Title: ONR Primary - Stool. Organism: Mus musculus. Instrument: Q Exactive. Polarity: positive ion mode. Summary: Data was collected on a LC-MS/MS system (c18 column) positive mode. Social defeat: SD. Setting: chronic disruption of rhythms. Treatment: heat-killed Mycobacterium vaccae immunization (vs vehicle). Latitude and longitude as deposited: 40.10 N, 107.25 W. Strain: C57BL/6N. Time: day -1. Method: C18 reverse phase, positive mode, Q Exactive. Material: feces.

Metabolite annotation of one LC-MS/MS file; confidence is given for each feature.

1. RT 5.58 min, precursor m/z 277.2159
277.2161;100 = C18H29O2+ (precursor)
93.0699;47 = C7H9+
107.0856;31 = C8H11+
135.1169;30 = C10H15+
121.1013;26 = C9H13+
81.0701;25 = C6H9+
95.0855;23 = C7H11+
79.0544;21 = C6H7+
67.0547;20 = C5H7+
149.1327;20 = C11H17+
147.1167;12 = C11H15+
109.1012;11 = C8H13+
119.0855;11 = C9H11+
133.1012;10 = C10H13+
161.1327;10 = C12H17+
259.2056;10 = C18H27O+ (loss of H2O)
105.0700;10 = C8H9+
69.0702;9 = C5H9+
91.0542;9 = C7H7+
163.1482;9 = C12H19+
163.1116;8 = C11H15O+
83.0856;7 = C6H11+
55.0548;7 = C4H7+
71.0859;7 = C5H11+
145.1011;6 = C11H13+
175.1481;6 = C13H19+
171.1170;5
185.1329;5
99.0805;5 = C6H11O+
97.1015;4 = C7H13+
123.1171;4 = C9H15+
151.1122;4 = C10H15O+
241.1943;4 = C18H25+ (loss of 2 H2O)
97.0650;4 = C6H9O+
173.1323;4 = C13H17+
221.1541;4 = C14H21O2+ (loss of C4H8)
Annotation?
Composition C18H29O2+; not identified further. Confidence 1.00.

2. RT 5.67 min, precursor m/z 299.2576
299.2576;100 = C18H35O3+ (precursor)
57.0704;49 = C4H9+
71.0859;38 = C5H11+
95.0855;36 = C7H11+
81.0700;24 = C6H9+
69.0703;23 = C5H9+
85.1013;21 = C6H13+
57.0340;20 = C3H5O+
83.0858;18 = C6H11+
97.1013;15 = C7H13+
109.1012;12 = C8H13+
67.0546;11 = C5H7+
123.1168;9 = C9H15+
137.1327;7 = C10H17+
55.0547;7 = C4H7+
243.2319;6 = C15H31O2+ (loss of C3H4O)
111.1165;6 = C8H15+
253.1747;3
211.1480;2
85.0652;2 = C5H9O+
168.7890;2
132.9044;2
176.8275;2
58.0737;1
57.9832;1
Annotation?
Composition C18H35O3+; not identified further. Likely class: Glycerolipids. Confidence 1.00.

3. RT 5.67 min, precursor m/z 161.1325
161.1322;100 = C12H17+ (precursor)
105.0701;37 = C8H9+ (loss of C4H8)
119.0856;30 = C9H11+ (loss of C3H6)
133.1012;21 = C10H13+ (loss of C2H4)
91.0546;7 = C7H7+ (loss of C5H10)
84.9599;7
119.9569;6
81.0699;6 = C6H9+ (loss of C6H8)
95.0855;6 = C7H11+ (loss of C5H6)
116.0164;5
64.0484;4
Best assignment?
Composition C12H17+; not identified further. Confidence 1.00.

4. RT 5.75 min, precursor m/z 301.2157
301.2164;100 = C20H29O2+ (precursor)
107.0855;11 = C8H11+
159.1172;10 = C12H15+
283.2041;10
81.0697;9 = C6H9+
187.1483;8 = C14H19+
95.0856;8 = C7H11+
255.2084;7
133.1010;6 = C10H13+
109.1011;6 = C8H13+
52.0594;5
57.0705;5 = C4H9+
110.1135;5
135.1169;5 = C10H15+
64.9291;5
73.0851;5
71.0856;4 = C5H11+
55.9753;4
What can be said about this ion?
Composition C20H29O2+; not identified further. Confidence 0.99.

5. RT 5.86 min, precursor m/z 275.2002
275.2003;100 = C18H27O2+ (precursor)
105.0698;14 = C8H9+
133.1012;14 = C10H13+
147.1168;13 = C11H15+
119.0858;7 = C9H11+
81.0701;6 = C6H9+
257.1910;6 = C18H25O+ (loss of H2O)
131.0853;5 = C10H11+
91.0541;5 = C7H7+
107.0862;4 = C8H11+
145.1007;4 = C11H13+
204.0852;4
99.0809;4 = C6H11O+
93.0695;4 = C7H9+
212.0482;4
67.0546;4 = C5H7+
71.0858;3 = C5H11+
150.0484;3
51.9329;3
What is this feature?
Composition C18H27O2+; not identified further. Confidence 1.00.

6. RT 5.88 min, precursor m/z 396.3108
85.0285;100 = C4H5O2+
396.3100;48 = C23H42NO4+ (precursor)
60.0812;14 = C3H10N+
69.0701;7 = C5H9+
91.9131;5
81.0701;4 = C6H9+
95.0861;4
242.1147;4
188.2105;4
377.1014;3
Annotation?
Composition C23H42NO4+; not identified further. Confidence 1.00.

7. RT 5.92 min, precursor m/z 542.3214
146.9818;100 = C2H5NaO4P+
86.0966;42 = C5H12N+
483.2480;29 = C23H41NaO7P+ (loss of C3H9N)
337.2745;27 = C21H37O3+
104.1069;18 = C5H14NO+
542.3215;6 = C26H50NNaO7P+ (precursor)
81.0700;6 = C6H9+
95.0856;5 = C7H11+
67.0546;5 = C5H7+
69.0702;4 = C5H9+
55.0547;4
192.1234;3
359.2569;3
352.9901;3
109.1014;3
195.0055;3
338.2760;3
83.0861;3
316.6664;3
97.1014;3
85.9898;2
57.0339;2
Which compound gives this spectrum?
C26H50NNaO7P+; most likely C26H50NO7P as [M+Na]+. No structure assigned. Likely class: Glycerophospholipids. Confidence 0.96.

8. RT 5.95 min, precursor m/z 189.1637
189.1639;100 = C14H21+ (precursor)
133.1011;41 = C10H13+ (loss of C4H8)
119.0857;32 = C9H11+ (loss of C5H10)
147.1168;27 = C11H15+ (loss of C3H6)
95.0856;26 = C7H11+ (loss of C7H10)
105.0698;18 = C8H9+ (loss of C6H12)
81.0699;16 = C6H9+
161.1330;14 = C12H17+ (loss of C2H4)
148.0867;7
109.1012;6 = C8H13+ (loss of C6H8)
107.0856;5 = C8H11+ (loss of C6H10)
91.0542;5 = C7H7+ (loss of C7H14)
99.0330;3
126.0384;3
93.0778;3
Identity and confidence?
Composition C14H21+; not identified further. Confidence 1.00.

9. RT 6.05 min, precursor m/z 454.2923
313.2728;100 = C19H37O3+
57.0704;15 = C4H9+
71.0858;12 = C5H11+
95.0857;7 = C7H11+
109.1014;6 = C8H13+
85.1013;6 = C6H13+
81.0700;5 = C6H9+
83.0859;5 = C6H11+
69.0704;4
330.0155;4
314.2777;4
425.5187;3
105.8859;3
129.0233;3
115.9234;3
Best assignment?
Level 3: LPE 16:0 | C21H44NO7P | [M+H]+. Branching and the place of the chain on the backbone are not determined.

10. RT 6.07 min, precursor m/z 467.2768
155.0104;100 = C3H8O5P+
98.9843;75 = H4O4P+
173.0213;25 = C3H10O6P+
229.0477;11 = C6H14O7P+
95.0855;7 = C7H11+
83.0858;5 = C6H11+
104.1068;5
81.0700;4 = C6H9+
67.0548;4 = C5H7+
123.1173;4
91.9116;3
109.1014;3
57.0339;3
223.8281;3
410.4366;3
69.0702;3
117.9136;3
167.1127;2
50.0266;2
Annotation?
Composition C22H44O8P+; not identified further. Confidence 0.99.

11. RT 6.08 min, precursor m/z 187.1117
187.1118;100 = C13H15O+ (precursor)
145.1010;48 = C11H13+ (loss of C2H2O)
88.0216;23
159.1168;22 = C12H15+ (loss of CO)
117.0697;20 = C9H9+ (loss of C4H6O)
131.0856;11 = C10H11+ (loss of C3H4O)
145.0649;7 = C10H9O+ (loss of C3H6)
93.9227;4
116.8578;4
113.0749;4
57.0119;4
103.0531;4
Best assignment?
Composition C13H15O+; not identified further. Confidence 0.99.

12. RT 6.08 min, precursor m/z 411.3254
149.0962;100 = C10H13O+
109.1012;53 = C8H13+
133.1016;29 = C10H13+
121.1010;27 = C9H13+
95.0855;25 = C7H11+
107.0857;25 = C8H11+
411.3235;23 = C28H43O2+ (precursor)
119.0856;21 = C9H11+
217.1596;20 = C15H21O+
189.1638;19 = C14H21+
147.1169;18 = C11H15+
175.1480;17 = C13H19+
81.0701;16 = C6H9+
55.0548;15 = C4H7+
173.1321;14 = C13H17+
135.1168;14 = C10H15+
131.0857;14 = C10H11+
365.2301;13
203.1436;12 = C14H19O+
93.0700;12 = C7H9+
187.1489;12 = C14H19+
327.2682;11 = C23H35O+ (loss of C5H8O)
159.1174;11 = C12H15+
199.1477;11 = C15H19+
161.1323;7 = C12H17+
193.1579;7 = C13H21O+
105.0698;6 = C8H9+
177.1640;6 = C13H21+
145.1010;6 = C11H13+
83.0494;6 = C5H7O+
309.2566;6
157.1009;5 = C12H13+
149.1320;5 = C11H17+
393.3152;5 = C28H41O+ (loss of H2O)
297.2232;5
97.0649;5 = C6H9O+
Identity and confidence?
Composition C28H43O2+; not identified further. Confidence 0.99.

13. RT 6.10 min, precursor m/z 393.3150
393.3161;100 = C28H41O+ (precursor)
147.1171;29 = C11H15+
107.0856;28 = C8H11+
163.1482;28 = C12H19+
375.3060;28 = C28H39+ (loss of H2O)
95.0855;26 = C7H11+
121.1015;23 = C9H13+
119.0857;22 = C9H11+
171.1166;13 = C13H15+
109.1013;12 = C8H13+
149.1326;12 = C11H17+
253.1944;12 = C19H25+
185.1329;11 = C14H17+
183.1161;10 = C14H15+
81.0702;10 = C6H9+
105.0699;10 = C8H9+
159.1169;10 = C12H15+
161.1322;10 = C12H17+
187.1478;9 = C14H19+
177.1640;9 = C13H21+
365.2325;9
145.1015;9 = C11H13+
135.1166;9 = C10H15+
173.1335;8 = C13H17+
175.1474;8 = C13H19+
133.1015;8 = C10H13+
157.1021;7 = C12H13+
390.0899;7
123.1172;6 = C9H15+
93.0699;6 = C7H9+
239.7880;6
155.0116;6
245.0069;6
95.1008;5
56.9886;4
Identity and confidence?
Composition C28H41O+; not identified further. Confidence 0.90.

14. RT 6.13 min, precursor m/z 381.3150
381.3158;100 = C27H41O+ (precursor)
149.1326;53 = C11H17+
161.1325;34 = C12H17+
95.0855;30 = C7H11+
175.1481;24 = C13H19+
81.0704;21 = C6H9+
107.0860;21 = C8H11+
133.1016;21 = C10H13+
147.1171;21 = C11H15+
159.1175;20 = C12H15+
121.1016;20 = C9H13+
163.1486;20 = C12H19+
119.0860;17 = C9H11+
109.1016;16 = C8H13+
135.1172;15 = C10H15+
105.0705;14 = C8H9+
233.1906;13 = C16H25O+
173.1328;13 = C13H17+
363.3061;13 = C27H39+ (loss of H2O)
187.1477;8 = C14H19+
219.1747;7 = C15H23O+
93.0701;7 = C7H9+
145.1018;5 = C11H13+
255.2104;5 = C19H27+
123.1172;5 = C9H15+
213.1645;5 = C16H21+
201.1644;4 = C15H21+
203.1796;4 = C15H23+
189.1640;4 = C14H21+
177.1654;4
171.1167;4 = C13H15+
131.0856;4 = C10H11+
69.0706;4 = C5H9+
111.0815;4 = C7H11O+
139.8297;3
99.0804;3 = C6H11O+
Identity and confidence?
Composition C27H41O+; not identified further. Confidence 0.99.

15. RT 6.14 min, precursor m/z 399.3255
399.3268;100 = C27H43O2+ (precursor)
95.0854;67 = C7H11+
109.1013;56 = C8H13+
107.0856;45 = C8H11+
161.1327;43 = C12H17+
81.0701;39 = C6H9+
149.1326;39 = C11H17+
175.1485;36 = C13H19+
163.1478;36 = C12H19+
381.3152;35 = C27H41O+ (loss of H2O)
135.1170;28 = C10H15+
121.1011;27 = C9H13+
147.1168;25 = C11H15+
151.0755;23 = C9H11O2+
119.0856;16 = C9H11+
133.1015;15 = C10H13+
177.1641;15 = C13H21+
203.1791;14 = C15H23+
229.1954;14 = C17H25+
93.0698;13 = C7H9+
159.1165;12 = C12H15+
83.0858;11 = C6H11+
123.1167;11 = C9H15+
69.0703;11 = C5H9+
189.1635;11 = C14H21+
245.1920;9
145.1013;8 = C11H13+
173.1323;8 = C13H17+
353.3198;8 = C26H41+ (loss of CH2O2)
105.0697;8 = C8H9+
137.1327;8 = C10H17+
363.3072;7
187.1467;7
191.1425;7 = C13H19O+
222.2362;7
184.1698;6
What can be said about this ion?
Composition C27H43O2+; not identified further. Confidence 0.99.
Ranked candidates: 0.08 CC(=CCCC(C)C1CCC2C3=CCC4CCCCC4(C)C3CCC21C)C(=O)O as [M+H]+ | 0.04 CC1(C)C(=O)CCC2(C)C1CCC1(C)C2CCC2C3CCCC3(C=O)CCC21C as [M+H]+ | 0.03 CC(CCCC(=CO)C(=O)O)C1CCC2C3CCC4CCCCC4(C)C3CCC12C as [M+H-H2O]+ | 0.85 none of these

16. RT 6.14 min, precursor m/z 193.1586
175.1483;100 = C13H19+ (loss of H2O)
107.0856;80 = C8H11+ (loss of C5H10O)
135.1170;77 = C10H15+ (loss of C3H6O)
135.0443;68
93.0699;64 = C7H9+
193.1587;49 = C13H21O+ (precursor)
119.0856;49 = C9H11+ (loss of C4H10O)
133.1014;48 = C10H13+ (loss of C3H8O)
95.0858;37 = C7H11+ (loss of C6H10O)
105.0699;30 = C8H9+ (loss of C5H12O)
81.0700;28 = C6H9+
147.1170;25 = C11H15+ (loss of C2H6O)
109.1014;22 = C8H13+ (loss of C5H8O)
58.0657;18
79.0544;13 = C6H7+
69.0703;13 = C5H9+
121.1010;12 = C9H13+ (loss of C4H8O)
67.0546;7 = C5H7+
91.0547;6 = C7H7+
123.1169;6 = C9H15+ (loss of C4H6O)
149.1330;6 = C11H17+ (loss of C2H4O)
111.9686;5
55.0547;5 = C4H7+
136.1202;5
137.0961;5 = C9H13O+ (loss of C4H8)
83.0860;3
91.9136;3
92.0747;3
62.9665;3
90.0030;3
Best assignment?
Composition C13H21O+; not identified further. Confidence 1.00.

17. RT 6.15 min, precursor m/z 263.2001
245.1903;100 = C17H25O+ (loss of H2O)
227.1796;94 = C17H23+ (loss of 2 H2O)
263.2013;76 = C17H27O2+ (precursor)
107.0854;74 = C8H11+
173.1329;61 = C13H17+ (loss of C4H10O2)
175.1480;44 = C13H19+ (loss of C4H8O2)
161.1329;42 = C12H17+
95.0857;30 = C7H11+
147.1176;25 = C11H15+
121.1012;17 = C9H13+
159.1167;17 = C12H15+
119.0859;16 = C9H11+
203.1795;15 = C15H23+ (loss of C2H4O2)
64.9779;15
145.1015;13 = C11H13+
69.0703;12 = C5H9+
105.0703;12 = C8H9+
171.1170;11
149.1320;11 = C11H17+
109.1019;10 = C8H13+
201.1630;9 = C15H21+ (loss of C2H6O2)
151.1118;9 = C10H15O+
81.0701;9 = C6H9+
217.1960;8 = C16H25+ (loss of CH2O2)
177.1285;8 = C12H17O+ (loss of C5H10O)
189.1287;8
91.0541;8 = C7H7+
187.1485;8 = C14H19+ (loss of C3H8O2)
Annotation?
Composition C17H27O2+; not identified further. Confidence 1.00.

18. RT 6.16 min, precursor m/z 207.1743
149.1326;100 = C11H17+ (loss of C3H6O)
207.1744;61 = C14H23O+ (precursor)
189.1639;60 = C14H21+ (loss of H2O)
147.1170;51 = C11H15+ (loss of C3H8O)
84.9600;46
95.0855;33 = C7H11+
119.0858;26 = C9H11+ (loss of C5H12O)
133.1013;26 = C10H13+ (loss of C4H10O)
107.0856;16 = C8H11+
115.9641;15
165.1136;15
161.1329;14 = C12H17+ (loss of C2H6O)
121.1014;13 = C9H13+ (loss of C5H10O)
93.0699;11 = C7H9+
105.0696;11 = C8H9+
143.9967;10
81.0701;9 = C6H9+
69.0702;7 = C5H9+
Best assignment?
Composition C14H23O+; not identified further. Confidence 1.00.
